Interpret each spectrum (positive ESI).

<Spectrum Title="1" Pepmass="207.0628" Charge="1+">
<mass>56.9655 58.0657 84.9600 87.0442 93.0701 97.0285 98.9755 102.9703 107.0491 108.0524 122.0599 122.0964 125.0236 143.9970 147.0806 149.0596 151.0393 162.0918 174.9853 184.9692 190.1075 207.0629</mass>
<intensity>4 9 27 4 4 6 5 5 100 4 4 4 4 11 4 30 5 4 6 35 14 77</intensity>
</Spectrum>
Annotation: The ion is C9H12NaO4+. Another ion of the same compound would help confirm this. Confidence 0.97. tR 45 s.
Peaks: 97.0285 = C5H5O2+; 107.0491 = C7H7O+; 125.0236 = C6H5O3+ (loss of C3H7NaO); 149.0596 = C9H9O2+ (loss of H3NaO2); 151.0393 = C8H7O3+ (loss of CH5NaO); 207.0629 = C9H12NaO4+ (precursor)

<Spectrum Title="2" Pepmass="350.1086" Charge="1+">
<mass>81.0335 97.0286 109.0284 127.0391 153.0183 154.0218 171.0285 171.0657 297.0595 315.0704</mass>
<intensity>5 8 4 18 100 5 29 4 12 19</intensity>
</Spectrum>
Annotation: C13H20NO10+; most likely C13H16O10 as [M+NH4]+. No structure assigned. Confidence 0.98. tR 28 s.
Candidates for C13H16O10 [M+NH4]+, with the chance of each: 6-O-galloyl-glucose, O=C(OCC1OC(O)C(O)C(O)C1O)c1cc(O)c(O)c(O)c1 (17%); 6-O-Galloylglucose, O=CC(O)C(O)C(O)C(O)COC(=O)c1cc(O)c(O)c(O)c1 (4%); other (79%)
Peaks: 81.0335 = C5H5O+; 97.0286 = C5H5O2+; 109.0284 = C6H5O2+; 127.0391 = C6H7O3+; 153.0183 = C7H5O4+; 171.0285 = C7H7O5+; 297.0595 = C13H13O8+ (loss of 2 H2O + NH3); 315.0704 = C13H15O9+ (loss of H2O + NH3)

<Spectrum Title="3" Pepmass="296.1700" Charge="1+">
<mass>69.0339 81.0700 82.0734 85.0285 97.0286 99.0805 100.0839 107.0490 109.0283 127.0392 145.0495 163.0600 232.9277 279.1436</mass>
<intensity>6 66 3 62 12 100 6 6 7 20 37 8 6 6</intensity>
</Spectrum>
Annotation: C12H26NO7+; most likely C12H22O7 as [M+NH4]+. No structure assigned. Confidence 0.95. tR 52 s.
Candidates for C12H22O7 [M+NH4]+, with the chance of each: OCC1OC(OC2CCCCC2O)C(O)C(O)C1O (in silico) (14%); OCC1OC(OC2CCC(O)CC2)C(O)C(O)C1O (10%); other (76%)
Peaks: 69.0339 = C4H5O+; 81.0700 = C6H9+; 85.0285 = C4H5O2+; 97.0286 = C5H5O2+; 99.0805 = C6H11O+; 107.0490 = C7H7O+; 109.0283 = C6H5O2+; 127.0392 = C6H7O3+; 145.0495 = C6H9O4+; 163.0600 = C6H11O5+; 279.1436 = C12H23O7+ (loss of NH3)

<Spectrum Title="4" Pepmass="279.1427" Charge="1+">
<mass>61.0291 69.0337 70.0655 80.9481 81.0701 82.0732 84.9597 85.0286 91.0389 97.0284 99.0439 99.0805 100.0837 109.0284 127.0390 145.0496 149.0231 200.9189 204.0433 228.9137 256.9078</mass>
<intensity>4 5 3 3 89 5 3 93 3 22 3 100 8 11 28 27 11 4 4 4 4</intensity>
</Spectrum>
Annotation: C12H23O7+; most likely C12H22O7 as [M+H]+. No structure assigned. Confidence 0.95. tR 52 s.
Candidates for C12H22O7 [M+H]+, with the chance of each: OCC1OC(OC2CCC(O)CC2)C(O)C(O)C1O (14%); OCC1OC(OC2CCCCC2O)C(O)C(O)C1O (in silico) (9%); other (77%)
Peaks: 61.0291 = C2H5O2+; 69.0337 = C4H5O+; 81.0701 = C6H9+; 85.0286 = C4H5O2+; 97.0284 = C5H5O2+; 99.0805 = C6H11O+; 109.0284 = C6H5O2+; 127.0390 = C6H7O3+; 145.0496 = C6H9O4+; 149.0231 = C8H5O3+

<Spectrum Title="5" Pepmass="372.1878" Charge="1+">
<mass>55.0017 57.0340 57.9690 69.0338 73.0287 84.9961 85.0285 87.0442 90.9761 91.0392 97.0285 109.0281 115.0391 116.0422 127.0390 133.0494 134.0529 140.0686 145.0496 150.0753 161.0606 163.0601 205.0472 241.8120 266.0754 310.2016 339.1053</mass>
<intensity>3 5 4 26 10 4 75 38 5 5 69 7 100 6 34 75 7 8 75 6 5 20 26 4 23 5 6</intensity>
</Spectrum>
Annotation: C14H30NO10+; most likely C14H26O10 as [M+NH4]+. No structure assigned. Confidence 0.94. tR 36 s.
Candidates for C14H26O10 [M+NH4]+, with the chance of each: CCCOC1OC(COC2OCC(O)C(O)C2O)C(O)C(O)C1O (24%); CC(C)OC1OC(COC2OCC(O)C(O)C2O)C(O)C(O)C1O (4%); other (72%)
Peaks: 57.0340 = C3H5O+; 69.0338 = C4H5O+; 73.0287 = C3H5O2+; 85.0285 = C4H5O2+; 87.0442 = C4H7O2+; 91.0392 = C3H7O3+; 97.0285 = C5H5O2+; 109.0281 = C6H5O2+; 115.0391 = C5H7O3+; 127.0390 = C6H7O3+; 133.0494 = C5H9O4+; 145.0496 = C6H9O4+; 150.0753 = C5H12NO4+; 161.0606 = C10H9O2+; 163.0601 = C6H11O5+

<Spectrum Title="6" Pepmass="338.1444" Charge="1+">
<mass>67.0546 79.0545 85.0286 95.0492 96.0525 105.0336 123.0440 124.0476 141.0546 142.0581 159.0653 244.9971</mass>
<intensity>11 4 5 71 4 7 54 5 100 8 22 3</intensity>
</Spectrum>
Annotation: C13H24NO9+; most likely C13H20O9 as [M+NH4]+. No structure assigned. Confidence 0.99. tR 30 s.
Peaks: 67.0546 = C5H7+; 79.0545 = C6H7+; 85.0286 = C4H5O2+; 95.0492 = C6H7O+; 105.0336 = C7H5O+; 123.0440 = C7H7O2+; 141.0546 = C7H9O3+; 159.0653 = C7H11O4+

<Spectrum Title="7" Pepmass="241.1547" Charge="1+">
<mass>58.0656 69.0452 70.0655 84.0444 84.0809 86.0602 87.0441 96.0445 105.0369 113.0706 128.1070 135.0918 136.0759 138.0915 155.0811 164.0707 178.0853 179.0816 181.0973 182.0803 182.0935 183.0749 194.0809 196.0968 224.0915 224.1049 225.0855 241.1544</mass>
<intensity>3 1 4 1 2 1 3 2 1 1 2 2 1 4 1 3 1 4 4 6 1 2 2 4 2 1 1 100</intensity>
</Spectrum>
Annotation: The ion is C12H21N2O3+. Confidence 0.93. tR 23 s.
Candidates for C12H21N2O3 [M]+, with the chance of each: N,N-dimethyl-prolyl-proline, C[N+]1(C)CCCC1C(=O)N1CCCC1C(=O)O (14%); other (86%)
Peaks: 58.0656 = C3H8N+; 69.0452 = C3H5N2+; 70.0655 = C4H8N+; 84.0444 = C4H6NO+; 84.0809 = C5H10N+; 86.0602 = C4H8NO+; 87.0441 = C4H7O2+; 96.0445 = C5H6NO+; 113.0706 = C5H9N2O+; 128.1070 = C7H14NO+; 135.0918 = C8H11N2+; 136.0759 = C8H10NO+; 138.0915 = C8H12NO+; 155.0811 = C7H11N2O2+ (loss of C5H10O); 164.0707 = C9H10NO2+ (loss of C3H11NO); 178.0853 = C10H12NO2+ (loss of C2H9NO); 179.0816 = C9H11N2O2+ (loss of C3H10O); 181.0973 = C9H13N2O2+ (loss of C3H8O); 182.0803 = C9H12NO3+ (loss of C3H9N); 182.0935 = C10H14O3+•; 196.0968 = C10H14NO3+ (loss of C2H7N); 241.1544 = C12H21N2O3+ (precursor)

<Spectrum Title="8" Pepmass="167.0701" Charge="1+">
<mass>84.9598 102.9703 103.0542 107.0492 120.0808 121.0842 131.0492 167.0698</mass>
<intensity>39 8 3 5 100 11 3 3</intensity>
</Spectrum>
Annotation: Unassigned. tR 32 s.

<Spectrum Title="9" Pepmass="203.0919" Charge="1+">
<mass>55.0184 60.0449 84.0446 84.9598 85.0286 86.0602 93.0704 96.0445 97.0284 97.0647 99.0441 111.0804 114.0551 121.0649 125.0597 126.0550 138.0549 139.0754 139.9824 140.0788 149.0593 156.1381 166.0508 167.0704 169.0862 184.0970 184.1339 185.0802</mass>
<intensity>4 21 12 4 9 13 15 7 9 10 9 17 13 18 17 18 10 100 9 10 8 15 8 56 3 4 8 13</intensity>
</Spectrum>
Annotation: C9H15O5+; most likely C9H14O5 as [M+H]+. No structure assigned. Confidence 0.93. tR 43 s.
Peaks: 85.0286 = C4H5O2+; 93.0704 = C7H9+; 97.0284 = C5H5O2+; 97.0647 = C6H9O+; 99.0441 = C5H7O2+; 111.0804 = C7H11O+ (loss of C2H4O4); 121.0649 = C8H9O+ (loss of CH6O4); 125.0597 = C7H9O2+ (loss of C2H6O3); 139.0754 = C8H11O2+ (loss of CH2O2 + H2O); 149.0593 = C9H9O2+ (loss of 3 H2O); 167.0704 = C9H11O3+ (loss of 2 H2O); 185.0802 = C9H13O4+ (loss of H2O)

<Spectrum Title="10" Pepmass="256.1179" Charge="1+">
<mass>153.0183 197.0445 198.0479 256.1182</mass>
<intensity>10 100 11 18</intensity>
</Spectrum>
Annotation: Tentative composition C12H18NO5+. Confidence 0.81. tR 24 s.
Peaks: 153.0183 = C7H5O4+; 197.0445 = C9H9O5+ (loss of C3H9N); 256.1182 = C12H18NO5+ (precursor)

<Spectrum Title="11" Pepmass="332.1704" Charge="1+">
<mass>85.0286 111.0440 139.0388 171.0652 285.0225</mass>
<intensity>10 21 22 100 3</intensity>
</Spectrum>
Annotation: No annotation. tR 54 s.

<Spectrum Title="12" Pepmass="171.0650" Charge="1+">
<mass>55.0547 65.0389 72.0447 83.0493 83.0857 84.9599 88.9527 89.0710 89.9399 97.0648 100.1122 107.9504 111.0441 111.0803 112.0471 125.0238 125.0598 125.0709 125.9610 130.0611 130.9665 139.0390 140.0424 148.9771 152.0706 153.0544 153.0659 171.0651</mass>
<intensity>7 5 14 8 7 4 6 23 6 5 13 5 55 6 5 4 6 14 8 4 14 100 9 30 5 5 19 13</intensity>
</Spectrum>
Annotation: C8H11O4+; most likely C8H10O4 as [M+H]+. No structure assigned. Confidence 0.96. tR 35 s.
Peaks: 55.0547 = C4H7+; 65.0389 = C5H5+; 83.0493 = C5H7O+ (loss of C3H4O3); 83.0857 = C6H11+ (loss of C2O4); 97.0648 = C6H9O+ (loss of C2H2O3); 111.0441 = C6H7O2+ (loss of C2H4O2); 125.0238 = C6H5O3+ (loss of C2H6O); 125.0598 = C7H9O2+ (loss of CH2O2); 139.0390 = C7H7O3+ (loss of CH4O); 153.0544 = C8H9O3+ (loss of H2O); 171.0651 = C8H11O4+ (precursor)

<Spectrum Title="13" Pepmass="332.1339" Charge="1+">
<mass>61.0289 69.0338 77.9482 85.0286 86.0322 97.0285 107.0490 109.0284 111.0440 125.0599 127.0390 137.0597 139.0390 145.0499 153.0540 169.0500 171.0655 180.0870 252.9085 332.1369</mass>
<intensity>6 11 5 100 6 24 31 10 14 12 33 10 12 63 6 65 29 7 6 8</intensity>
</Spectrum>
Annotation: C14H22NO8+; most likely C14H18O8 as [M+NH4]+. No structure assigned. Class: Organooxygen compounds. Confidence 0.92. tR 43 s.
Candidates for C14H18O8 [M+NH4]+, with the chance of each: O=C(O)Cc1ccc(OC2OC(CO)C(O)C(O)C2O)cc1 (24%); O=C(Cc1ccc(O)cc1)OC1OC(CO)C(O)C(O)C1O (in silico) (5%); 2-Hydroxyphenylacetic acid O-b-glucoside, O=C(O)Cc1ccccc1OC1OC(CO)C(O)C(O)C1O (4%); Mandelic acid O-Glucopyranoside, O=C(O)C(OC1OC(CO)C(O)C(O)C1O)c1ccccc1 (4%); other (63%)
Peaks: 61.0289 = C2H5O2+; 69.0338 = C4H5O+; 85.0286 = C4H5O2+; 97.0285 = C5H5O2+; 107.0490 = C7H7O+; 109.0284 = C6H5O2+; 111.0440 = C6H7O2+; 125.0599 = C7H9O2+; 127.0390 = C6H7O3+; 137.0597 = C8H9O2+; 139.0390 = C7H7O3+; 145.0499 = C6H9O4+; 153.0540 = C8H9O3+; 169.0500 = C8H9O4+; 171.0655 = C8H11O4+; 180.0870 = C6H14NO5+; 332.1369 = C14H22NO8+ (precursor)

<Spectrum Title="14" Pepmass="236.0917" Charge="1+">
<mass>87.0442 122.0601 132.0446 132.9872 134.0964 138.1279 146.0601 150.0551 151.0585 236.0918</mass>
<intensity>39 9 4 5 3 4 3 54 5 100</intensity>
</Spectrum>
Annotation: The ion is C12H14NO4+. Confidence 1.00. tR 24 s.
Peaks: 87.0442 = C4H7O2+; 122.0601 = C7H8NO+; 132.0446 = C8H6NO+; 134.0964 = C9H12N+; 146.0601 = C9H8NO+ (loss of C3H6O3); 150.0551 = C8H8NO2+ (loss of C4H6O2); 236.0918 = C12H14NO4+ (precursor)

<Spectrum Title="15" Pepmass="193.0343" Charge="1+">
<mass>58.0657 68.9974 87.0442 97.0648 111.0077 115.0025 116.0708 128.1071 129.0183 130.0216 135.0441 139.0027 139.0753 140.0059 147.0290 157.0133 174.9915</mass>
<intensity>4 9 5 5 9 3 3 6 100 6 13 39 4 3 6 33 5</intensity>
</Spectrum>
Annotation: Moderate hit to Citric acid, O=C(O)CC(O)(CC(=O)O)C(=O)O; C6H8O7 as [M+H]+. The formula is firmer than the structure. tR 23 s.
Peaks: 68.9974 = C3HO2+; 111.0077 = C5H3O3+ (loss of CH6O4); 115.0025 = C4H3O4+ (loss of C2H6O3); 129.0183 = C5H5O4+ (loss of CH2O2 + H2O); 147.0290 = C5H7O5+ (loss of CH2O2); 157.0133 = C6H5O5+ (loss of 2 H2O)

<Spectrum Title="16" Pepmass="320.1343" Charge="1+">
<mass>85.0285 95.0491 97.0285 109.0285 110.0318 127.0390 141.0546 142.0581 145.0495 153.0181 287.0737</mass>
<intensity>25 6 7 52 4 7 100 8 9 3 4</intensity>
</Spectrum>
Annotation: C13H22NO8+; most likely C13H18O8 as [M+NH4]+. No structure assigned. Confidence 0.99. tR 30 s.
Candidates for C13H18O8 [M+NH4]+, with the chance of each: Methoxybenzenediol + O-Hex, COc1cc(O)ccc1OC1OC(CO)C(O)C(O)C1O (26%); COc1cc(O)cc(OC2OC(CO)C(O)C(O)C2O)c1 (13%); Tachioside, COc1cc(OC2OC(CO)C(O)C(O)C2O)ccc1O (12%); COc1ccc(O)c(OC2OC(CO)C(O)C(O)C2O)c1 (7%); COc1c(O)cccc1OC1OC(CO)C(O)C(O)C1O (6%); other (36%)
Peaks: 85.0285 = C4H5O2+; 95.0491 = C6H7O+; 97.0285 = C5H5O2+; 109.0285 = C6H5O2+; 127.0390 = C6H7O3+; 141.0546 = C7H9O3+; 145.0495 = C6H9O4+

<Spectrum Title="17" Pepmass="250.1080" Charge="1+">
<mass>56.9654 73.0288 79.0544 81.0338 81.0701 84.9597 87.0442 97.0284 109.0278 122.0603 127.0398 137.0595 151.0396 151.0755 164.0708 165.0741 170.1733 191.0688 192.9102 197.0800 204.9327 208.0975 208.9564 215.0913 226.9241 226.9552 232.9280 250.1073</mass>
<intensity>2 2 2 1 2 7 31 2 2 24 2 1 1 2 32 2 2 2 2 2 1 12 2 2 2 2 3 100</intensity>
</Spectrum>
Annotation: The ion is C13H16NO4+. Confidence 0.98. tR 36 s.
Peaks: 73.0288 = C3H5O2+; 79.0544 = C6H7+; 81.0338 = C5H5O+; 81.0701 = C6H9+; 87.0442 = C4H7O2+; 97.0284 = C5H5O2+; 109.0278 = C6H5O2+; 122.0603 = C7H8NO+; 127.0398 = C6H7O3+; 137.0595 = C8H9O2+; 151.0396 = C8H7O3+ (loss of C5H9NO); 151.0755 = C9H11O2+ (loss of C4H5NO2); 164.0708 = C9H10NO2+ (loss of C4H6O2); 197.0800 = C10H13O4+ (loss of C3H3N); 208.0975 = C11H14NO3+ (loss of C2H2O); 250.1073 = C13H16NO4+ (precursor)

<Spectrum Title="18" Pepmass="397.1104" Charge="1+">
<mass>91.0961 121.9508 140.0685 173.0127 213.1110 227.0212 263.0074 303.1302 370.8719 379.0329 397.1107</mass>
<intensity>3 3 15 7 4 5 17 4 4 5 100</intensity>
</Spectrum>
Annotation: No confident match or formula. tR 51 s.

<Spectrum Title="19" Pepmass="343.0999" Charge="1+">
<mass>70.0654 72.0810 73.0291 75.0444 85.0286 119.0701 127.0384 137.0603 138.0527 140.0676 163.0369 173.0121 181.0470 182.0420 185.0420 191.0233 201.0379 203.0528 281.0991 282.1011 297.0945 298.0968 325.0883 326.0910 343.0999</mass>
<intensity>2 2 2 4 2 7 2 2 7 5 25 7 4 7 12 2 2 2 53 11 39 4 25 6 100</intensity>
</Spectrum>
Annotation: C13H20NaO9+; most likely C13H20O9 as [M+Na]+. No structure assigned. Confidence 0.97. tR 31 s.
Peaks: 73.0291 = C3H5O2+; 75.0444 = C3H7O2+; 119.0701 = C5H11O3+; 163.0369 = C7H8NaO3+; 181.0470 = C7H10NaO4+; 185.0420 = C6H10NaO5+; 203.0528 = C6H12NaO6+; 281.0991 = C12H18NaO6+ (loss of CH2O3); 297.0945 = C12H18NaO7+ (loss of CH2O2); 325.0883 = C13H18NaO8+ (loss of H2O); 343.0999 = C13H20NaO9+ (precursor)

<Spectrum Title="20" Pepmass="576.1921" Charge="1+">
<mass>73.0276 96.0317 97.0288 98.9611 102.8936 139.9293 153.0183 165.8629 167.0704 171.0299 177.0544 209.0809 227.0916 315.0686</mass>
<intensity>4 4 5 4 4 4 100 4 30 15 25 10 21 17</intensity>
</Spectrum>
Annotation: Tentative composition C24H34NO15+. Confidence 0.83. tR 50 s.
Peaks: 97.0288 = C5H5O2+; 153.0183 = C7H5O4+; 167.0704 = C9H11O3+; 177.0544 = C10H9O3+; 209.0809 = C11H13O4+; 227.0916 = C11H15O5+

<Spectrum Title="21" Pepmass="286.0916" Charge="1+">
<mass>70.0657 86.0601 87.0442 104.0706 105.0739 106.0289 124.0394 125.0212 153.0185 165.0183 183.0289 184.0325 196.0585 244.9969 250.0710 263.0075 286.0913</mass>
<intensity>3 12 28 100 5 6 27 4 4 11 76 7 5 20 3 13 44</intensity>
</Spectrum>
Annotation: Tentative composition C12H16NO7+. Confidence 0.55. tR 29 s.
Peaks: 86.0601 = C4H8NO+; 87.0442 = C4H7O2+; 104.0706 = C4H10NO2+; 106.0289 = C6H4NO+; 124.0394 = C6H6NO2+; 153.0185 = C7H5O4+; 165.0183 = C8H5O4+; 183.0289 = C8H7O5+; 286.0913 = C12H16NO7+ (precursor)

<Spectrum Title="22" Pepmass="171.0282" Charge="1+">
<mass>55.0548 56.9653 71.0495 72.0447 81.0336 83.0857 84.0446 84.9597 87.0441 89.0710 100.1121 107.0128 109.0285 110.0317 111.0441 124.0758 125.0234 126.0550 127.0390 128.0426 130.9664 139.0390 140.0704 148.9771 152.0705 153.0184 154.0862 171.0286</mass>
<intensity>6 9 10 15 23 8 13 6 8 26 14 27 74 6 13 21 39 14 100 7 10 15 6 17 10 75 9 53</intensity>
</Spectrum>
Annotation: C7H7O5+; most likely C7H6O5 as [M+H]+. No structure assigned. Confidence 0.97. tR 27 s.
Candidates for C7H6O5 [M+H]+, with the chance of each: Gallic acid, O=C(O)c1cc(O)c(O)c(O)c1 (13%); other (87%)
Peaks: 55.0548 = C4H7+; 71.0495 = C4H7O+ (loss of C3O4); 81.0336 = C5H5O+ (loss of C2H2O4); 87.0441 = C4H7O2+ (loss of C3O3); 109.0285 = C6H5O2+ (loss of CH2O3); 125.0234 = C6H5O3+ (loss of CH2O2); 127.0390 = C6H7O3+ (loss of CO2); 153.0184 = C7H5O4+ (loss of H2O); 171.0286 = C7H7O5+ (precursor)

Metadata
Organism or sample type: Mus musculus
Acquired on: Q Exactive
Study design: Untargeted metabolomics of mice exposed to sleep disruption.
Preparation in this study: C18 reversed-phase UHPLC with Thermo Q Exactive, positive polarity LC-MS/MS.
Strain: C57BL/6N
Method: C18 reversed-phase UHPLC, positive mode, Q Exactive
Treatment: sleep disruption (group not specified)
Study: ONR MouseStudy
MassIVE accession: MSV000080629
